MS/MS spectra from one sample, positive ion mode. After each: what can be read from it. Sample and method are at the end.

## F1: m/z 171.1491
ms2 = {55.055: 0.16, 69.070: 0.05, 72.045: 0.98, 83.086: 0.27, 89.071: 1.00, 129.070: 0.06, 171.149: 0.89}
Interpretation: Likely formula C9H18N2O ([M+H]+, ion C9H19N2O+). Confidence 0.93. Elutes at 245 s.
Possible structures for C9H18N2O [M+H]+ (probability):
- 3-Cyclohexyl-1,1-dimethylurea, CN(C)C(=O)NC1CCCCC1 (0.26)
- none of these (0.74)
Assigned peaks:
- m/z 171.149 C9H19N2O+ precursor
- m/z 89.071 C3H9N2O+ (loss of C6H10)
- m/z 83.086 C6H11+ (loss of C3H8N2O)
- m/z 72.045 C3H6NO+ (loss of C6H13N)
- m/z 69.070 C5H9+
- m/z 55.055 C4H7+

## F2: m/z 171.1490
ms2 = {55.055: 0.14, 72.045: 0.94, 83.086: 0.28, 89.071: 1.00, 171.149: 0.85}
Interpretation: Likely formula C9H18N2O ([M+H]+, ion C9H19N2O+). Confidence 0.90. Elutes at 250 s.
Possible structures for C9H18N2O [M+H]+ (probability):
- 3-Cyclohexyl-1,1-dimethylurea, CN(C)C(=O)NC1CCCCC1 (0.28)
- none of these (0.72)
Assigned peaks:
- m/z 171.149 C9H19N2O+ precursor
- m/z 89.071 C3H9N2O+ (loss of C6H10)
- m/z 83.086 C6H11+ (loss of C3H8N2O)
- m/z 72.045 C3H6NO+ (loss of C6H13N)
- m/z 55.055 C4H7+

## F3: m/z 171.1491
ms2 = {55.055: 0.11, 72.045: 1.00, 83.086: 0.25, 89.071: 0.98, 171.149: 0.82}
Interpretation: Likely formula C9H18N2O ([M+H]+, ion C9H19N2O+). Confidence 0.90. Elutes at 256 s.
Possible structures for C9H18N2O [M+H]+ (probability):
- 3-Cyclohexyl-1,1-dimethylurea, CN(C)C(=O)NC1CCCCC1 (0.28)
- none of these (0.72)
Assigned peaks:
- m/z 171.149 C9H19N2O+ precursor
- m/z 89.071 C3H9N2O+ (loss of C6H10)
- m/z 83.086 C6H11+ (loss of C3H8N2O)
- m/z 72.045 C3H6NO+ (loss of C6H13N)
- m/z 55.055 C4H7+

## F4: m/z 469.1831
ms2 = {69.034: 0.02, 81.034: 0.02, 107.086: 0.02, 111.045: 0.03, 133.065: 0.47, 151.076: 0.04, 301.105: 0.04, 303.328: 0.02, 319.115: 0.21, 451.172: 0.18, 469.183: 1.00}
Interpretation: The ion is C24H30NaO8+. This ion alone may not settle the call. Confidence 0.97. Elutes at 263 s.
Assigned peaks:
- m/z 469.183 C24H30NaO8+ precursor
- m/z 451.172 C24H28NaO7+ (loss of H2O)
- m/z 319.115 C15H20NaO6+
- m/z 301.105 C15H18NaO5+
- m/z 151.076 C9H11O2+
- m/z 133.065 C9H9O+
- m/z 111.045 C6H7O2+
- m/z 107.086 C8H11+
- m/z 81.034 C5H5O+
- m/z 69.034 C4H5O+

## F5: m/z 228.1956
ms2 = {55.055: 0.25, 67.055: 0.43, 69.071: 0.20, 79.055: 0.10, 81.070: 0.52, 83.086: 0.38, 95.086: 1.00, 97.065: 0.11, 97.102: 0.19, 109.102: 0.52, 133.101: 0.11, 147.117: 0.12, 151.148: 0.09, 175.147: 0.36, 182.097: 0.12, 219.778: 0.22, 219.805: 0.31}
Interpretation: The ion is C13H26NO2+. Confidence 1.00. Elutes at 264 s.
Assigned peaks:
- m/z 175.147 C13H19+ (loss of 2 H2O + NH3)
- m/z 151.148 C11H19+ (loss of C2H7NO2)
- m/z 147.117 C11H15+ (loss of C2H11NO2)
- m/z 133.101 C10H13+ (loss of C3H13NO2)
- m/z 109.102 C8H13+
- m/z 97.102 C7H13+
- m/z 97.065 C6H9O+
- m/z 95.086 C7H11+
- m/z 83.086 C6H11+
- m/z 81.070 C6H9+
- m/z 79.055 C6H7+
- m/z 69.071 C5H9+
- m/z 67.055 C5H7+
- m/z 55.055 C4H7+

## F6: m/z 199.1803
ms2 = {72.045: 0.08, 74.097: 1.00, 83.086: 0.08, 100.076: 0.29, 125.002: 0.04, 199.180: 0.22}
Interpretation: Likely formula C11H22N2O ([M+H]+, ion C11H23N2O+). Confidence 0.95. Elutes at 266 s.
Possible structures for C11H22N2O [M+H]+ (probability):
- 3-cyclohexyl-1,1-diethylurea, CCN(CC)C(=O)NC1CCCCC1 (0.20)
- none of these (0.80)
Assigned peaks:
- m/z 199.180 C11H23N2O+ precursor
- m/z 100.076 C5H10NO+ (loss of C6H13N)
- m/z 83.086 C6H11+
- m/z 74.097 C4H12N+
- m/z 72.045 C3H6NO+

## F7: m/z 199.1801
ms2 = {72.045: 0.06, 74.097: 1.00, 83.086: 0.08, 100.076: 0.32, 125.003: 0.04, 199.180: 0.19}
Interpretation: Likely formula C11H22N2O ([M+H]+, ion C11H23N2O+). Confidence 0.96. Elutes at 273 s.
Possible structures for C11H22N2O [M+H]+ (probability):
- 3-cyclohexyl-1,1-diethylurea, CCN(CC)C(=O)NC1CCCCC1 (0.20)
- none of these (0.80)
Assigned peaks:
- m/z 199.180 C11H23N2O+ precursor
- m/z 100.076 C5H10NO+ (loss of C6H13N)
- m/z 83.086 C6H11+
- m/z 74.097 C4H12N+
- m/z 72.045 C3H6NO+

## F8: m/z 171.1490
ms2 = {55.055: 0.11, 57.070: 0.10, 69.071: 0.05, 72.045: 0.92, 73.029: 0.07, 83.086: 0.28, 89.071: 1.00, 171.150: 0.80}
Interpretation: Likely formula C9H18N2O ([M+H]+, ion C9H19N2O+). Confidence 0.96. Elutes at 277 s.
Possible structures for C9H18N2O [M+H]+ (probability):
- 3-Cyclohexyl-1,1-dimethylurea, CN(C)C(=O)NC1CCCCC1 (0.36)
- none of these (0.64)
Assigned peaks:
- m/z 171.150 C9H19N2O+ precursor
- m/z 89.071 C3H9N2O+ (loss of C6H10)
- m/z 83.086 C6H11+ (loss of C3H8N2O)
- m/z 72.045 C3H6NO+ (loss of C6H13N)
- m/z 69.071 C5H9+
- m/z 57.070 C4H9+
- m/z 55.055 C4H7+

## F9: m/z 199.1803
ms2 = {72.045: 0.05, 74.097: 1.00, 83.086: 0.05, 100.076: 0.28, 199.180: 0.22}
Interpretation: Likely formula C11H22N2O ([M+H]+, ion C11H23N2O+). Confidence 0.96. Elutes at 281 s.
Possible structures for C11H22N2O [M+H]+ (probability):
- 3-cyclohexyl-1,1-diethylurea, CCN(CC)C(=O)NC1CCCCC1 (0.20)
- none of these (0.80)
Assigned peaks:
- m/z 199.180 C11H23N2O+ precursor
- m/z 100.076 C5H10NO+ (loss of C6H13N)
- m/z 83.086 C6H11+
- m/z 74.097 C4H12N+
- m/z 72.045 C3H6NO+

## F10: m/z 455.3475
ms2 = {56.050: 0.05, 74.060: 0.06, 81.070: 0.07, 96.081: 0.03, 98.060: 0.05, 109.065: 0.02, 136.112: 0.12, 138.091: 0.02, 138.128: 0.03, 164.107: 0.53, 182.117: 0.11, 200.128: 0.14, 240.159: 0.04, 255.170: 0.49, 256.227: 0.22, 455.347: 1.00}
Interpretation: The ion is C25H47N2O5+. Confidence 0.98. Elutes at 284 s.
Assigned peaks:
- m/z 455.347 C25H47N2O5+ precursor
- m/z 256.227 C15H30NO2+
- m/z 255.170 C13H23N2O3+
- m/z 240.159 C13H22NO3+
- m/z 200.128 C10H18NO3+
- m/z 182.117 C10H16NO2+
- m/z 164.107 C10H14NO+
- m/z 138.128 C9H16N+
- m/z 138.091 C8H12NO+
- m/z 136.112 C9H14N+
- m/z 109.065 C7H9O+
- m/z 98.060 C5H8NO+
- m/z 96.081 C6H10N+
- m/z 81.070 C6H9+
- m/z 74.060 C3H8NO+
- m/z 56.050 C3H6N+

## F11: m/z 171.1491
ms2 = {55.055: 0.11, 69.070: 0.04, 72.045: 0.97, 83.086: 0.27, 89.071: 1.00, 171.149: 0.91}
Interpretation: Likely formula C9H18N2O ([M+H]+, ion C9H19N2O+). Confidence 0.90. Elutes at 288 s.
Possible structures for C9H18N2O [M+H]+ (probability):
- 3-Cyclohexyl-1,1-dimethylurea, CN(C)C(=O)NC1CCCCC1 (0.28)
- none of these (0.72)
Assigned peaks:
- m/z 171.149 C9H19N2O+ precursor
- m/z 89.071 C3H9N2O+ (loss of C6H10)
- m/z 83.086 C6H11+ (loss of C3H8N2O)
- m/z 72.045 C3H6NO+ (loss of C6H13N)
- m/z 69.070 C5H9+
- m/z 55.055 C4H7+

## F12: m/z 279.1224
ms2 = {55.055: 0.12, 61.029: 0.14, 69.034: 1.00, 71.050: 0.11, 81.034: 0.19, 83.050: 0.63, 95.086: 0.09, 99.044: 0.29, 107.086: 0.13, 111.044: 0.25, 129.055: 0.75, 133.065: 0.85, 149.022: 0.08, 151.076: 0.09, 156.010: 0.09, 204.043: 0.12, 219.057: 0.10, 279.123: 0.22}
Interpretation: The ion is C15H19O5+. Confidence 1.00. Elutes at 289 s.
Assigned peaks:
- m/z 279.123 C15H19O5+ precursor
- m/z 151.076 C9H11O2+
- m/z 149.022 C8H5O3+
- m/z 133.065 C9H9O+
- m/z 129.055 C6H9O3+
- m/z 111.044 C6H7O2+
- m/z 107.086 C8H11+
- m/z 99.044 C5H7O2+
- m/z 95.086 C7H11+
- m/z 83.050 C5H7O+
- m/z 81.034 C5H5O+
- m/z 71.050 C4H7O+
- m/z 69.034 C4H5O+
- m/z 61.029 C2H5O2+
- m/z 55.055 C4H7+

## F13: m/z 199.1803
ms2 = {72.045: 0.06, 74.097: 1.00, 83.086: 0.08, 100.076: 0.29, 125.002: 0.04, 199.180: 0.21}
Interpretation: Likely formula C11H22N2O ([M+H]+, ion C11H23N2O+). Confidence 0.95. Elutes at 292 s.
Possible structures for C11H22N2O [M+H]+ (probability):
- 3-cyclohexyl-1,1-diethylurea, CCN(CC)C(=O)NC1CCCCC1 (0.20)
- none of these (0.80)
Assigned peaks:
- m/z 199.180 C11H23N2O+ precursor
- m/z 100.076 C5H10NO+ (loss of C6H13N)
- m/z 83.086 C6H11+
- m/z 74.097 C4H12N+
- m/z 72.045 C3H6NO+

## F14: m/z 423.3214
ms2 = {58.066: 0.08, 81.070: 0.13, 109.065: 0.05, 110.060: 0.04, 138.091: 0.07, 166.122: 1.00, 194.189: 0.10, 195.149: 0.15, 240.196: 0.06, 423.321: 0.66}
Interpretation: The ion is C24H43N2O4+. Confidence 0.95. Elutes at 295 s.
Assigned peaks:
- m/z 423.321 C24H43N2O4+ precursor
- m/z 240.196 C14H26NO2+
- m/z 195.149 C11H19N2O+
- m/z 194.189 C13H24N+
- m/z 166.122 C10H16NO+
- m/z 138.091 C8H12NO+
- m/z 110.060 C6H8NO+
- m/z 109.065 C7H9O+
- m/z 81.070 C6H9+
- m/z 58.066 C3H8N+

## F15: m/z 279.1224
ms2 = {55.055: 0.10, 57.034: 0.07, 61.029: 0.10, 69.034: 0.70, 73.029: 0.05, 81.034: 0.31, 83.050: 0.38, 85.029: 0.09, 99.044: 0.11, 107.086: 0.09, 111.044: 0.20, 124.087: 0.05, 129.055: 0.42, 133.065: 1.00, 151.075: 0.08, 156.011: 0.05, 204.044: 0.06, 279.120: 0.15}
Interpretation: The ion is C15H19O5+. Confidence 1.00. Elutes at 295 s.
Assigned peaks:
- m/z 279.120 C15H19O5+ precursor
- m/z 151.075 C9H11O2+
- m/z 133.065 C9H9O+
- m/z 129.055 C6H9O3+
- m/z 111.044 C6H7O2+
- m/z 107.086 C8H11+
- m/z 99.044 C5H7O2+
- m/z 85.029 C4H5O2+
- m/z 83.050 C5H7O+
- m/z 81.034 C5H5O+
- m/z 73.029 C3H5O2+
- m/z 69.034 C4H5O+
- m/z 61.029 C2H5O2+
- m/z 57.034 C3H5O+
- m/z 55.055 C4H7+

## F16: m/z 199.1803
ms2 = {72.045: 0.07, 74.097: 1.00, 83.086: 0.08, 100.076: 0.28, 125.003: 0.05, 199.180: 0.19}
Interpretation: Likely formula C11H22N2O ([M+H]+, ion C11H23N2O+). Class: Organic carbonic acids and derivatives. Confidence 0.96. Elutes at 297 s.
Possible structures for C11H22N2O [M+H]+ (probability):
- 3-cyclohexyl-1,1-diethylurea, CCN(CC)C(=O)NC1CCCCC1 (0.20)
- none of these (0.80)
Assigned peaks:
- m/z 199.180 C11H23N2O+ precursor
- m/z 100.076 C5H10NO+ (loss of C6H13N)
- m/z 83.086 C6H11+
- m/z 74.097 C4H12N+
- m/z 72.045 C3H6NO+

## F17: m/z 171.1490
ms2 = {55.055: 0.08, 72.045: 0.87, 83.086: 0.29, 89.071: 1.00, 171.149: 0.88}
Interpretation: Likely formula C9H18N2O ([M+H]+, ion C9H19N2O+). Confidence 0.90. Elutes at 298 s.
Possible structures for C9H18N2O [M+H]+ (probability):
- 3-Cyclohexyl-1,1-dimethylurea, CN(C)C(=O)NC1CCCCC1 (0.28)
- none of these (0.72)
Assigned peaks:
- m/z 171.149 C9H19N2O+ precursor
- m/z 89.071 C3H9N2O+ (loss of C6H10)
- m/z 83.086 C6H11+ (loss of C3H8N2O)
- m/z 72.045 C3H6NO+ (loss of C6H13N)
- m/z 55.055 C4H7+

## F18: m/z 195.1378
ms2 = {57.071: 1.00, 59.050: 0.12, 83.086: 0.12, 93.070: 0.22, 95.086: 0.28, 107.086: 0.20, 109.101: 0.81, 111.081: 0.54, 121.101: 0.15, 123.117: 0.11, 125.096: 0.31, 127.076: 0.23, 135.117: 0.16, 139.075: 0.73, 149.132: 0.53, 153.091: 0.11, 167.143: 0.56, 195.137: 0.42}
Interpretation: The ion is C12H19O2+. Confidence 1.00. Elutes at 301 s.
Assigned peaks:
- m/z 195.137 C12H19O2+ precursor
- m/z 167.143 C11H19O+ (loss of CO)
- m/z 153.091 C9H13O2+ (loss of C3H6)
- m/z 149.132 C11H17+ (loss of CH2O2)
- m/z 139.075 C8H11O2+ (loss of C4H8)
- m/z 135.117 C10H15+ (loss of C2H4O2)
- m/z 127.076 C7H11O2+ (loss of C5H8)
- m/z 125.096 C8H13O+ (loss of C4H6O)
- m/z 123.117 C9H15+ (loss of C3H4O2)
- m/z 121.101 C9H13+ (loss of C3H6O2)
- m/z 111.081 C7H11O+ (loss of C5H8O)
- m/z 109.101 C8H13+ (loss of C4H6O2)
- m/z 107.086 C8H11+ (loss of C4H8O2)
- m/z 95.086 C7H11+
- m/z 93.070 C7H9+
- m/z 83.086 C6H11+
- m/z 59.050 C3H7O+
- m/z 57.071 C4H9+

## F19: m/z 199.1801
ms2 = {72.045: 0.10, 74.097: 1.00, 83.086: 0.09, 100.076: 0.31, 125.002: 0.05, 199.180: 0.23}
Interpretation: Likely formula C11H22N2O ([M+H]+, ion C11H23N2O+). Confidence 0.96. Elutes at 303 s.
Possible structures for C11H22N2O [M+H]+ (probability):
- 3-cyclohexyl-1,1-diethylurea, CCN(CC)C(=O)NC1CCCCC1 (0.20)
- none of these (0.80)
Assigned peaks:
- m/z 199.180 C11H23N2O+ precursor
- m/z 100.076 C5H10NO+ (loss of C6H13N)
- m/z 83.086 C6H11+
- m/z 74.097 C4H12N+
- m/z 72.045 C3H6NO+

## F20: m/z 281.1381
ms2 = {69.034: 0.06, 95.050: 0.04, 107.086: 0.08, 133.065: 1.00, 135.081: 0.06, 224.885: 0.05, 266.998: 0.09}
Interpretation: The ion is C15H21O5+. Confidence 0.99. Elutes at 306 s.
Assigned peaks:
- m/z 135.081 C9H11O+
- m/z 133.065 C9H9O+
- m/z 107.086 C8H11+
- m/z 95.050 C6H7O+
- m/z 69.034 C4H5O+

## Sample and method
Organism: Bacillus subtilis
Acquired on: Q Exactive HF
Study design: Bacillus subtilis and Escherichia coli cultures were exposed to a pool of four xenobiotics (sulfamethoxazole, sulfadimethoxine, cyproconazole, asulam) to look for biotransformation products. Samples were taken over a time course, with a control run at each time point.
Preparation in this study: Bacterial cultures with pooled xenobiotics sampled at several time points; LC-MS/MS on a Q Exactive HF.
Time: time point 0
Method: Q Exactive HF
Title: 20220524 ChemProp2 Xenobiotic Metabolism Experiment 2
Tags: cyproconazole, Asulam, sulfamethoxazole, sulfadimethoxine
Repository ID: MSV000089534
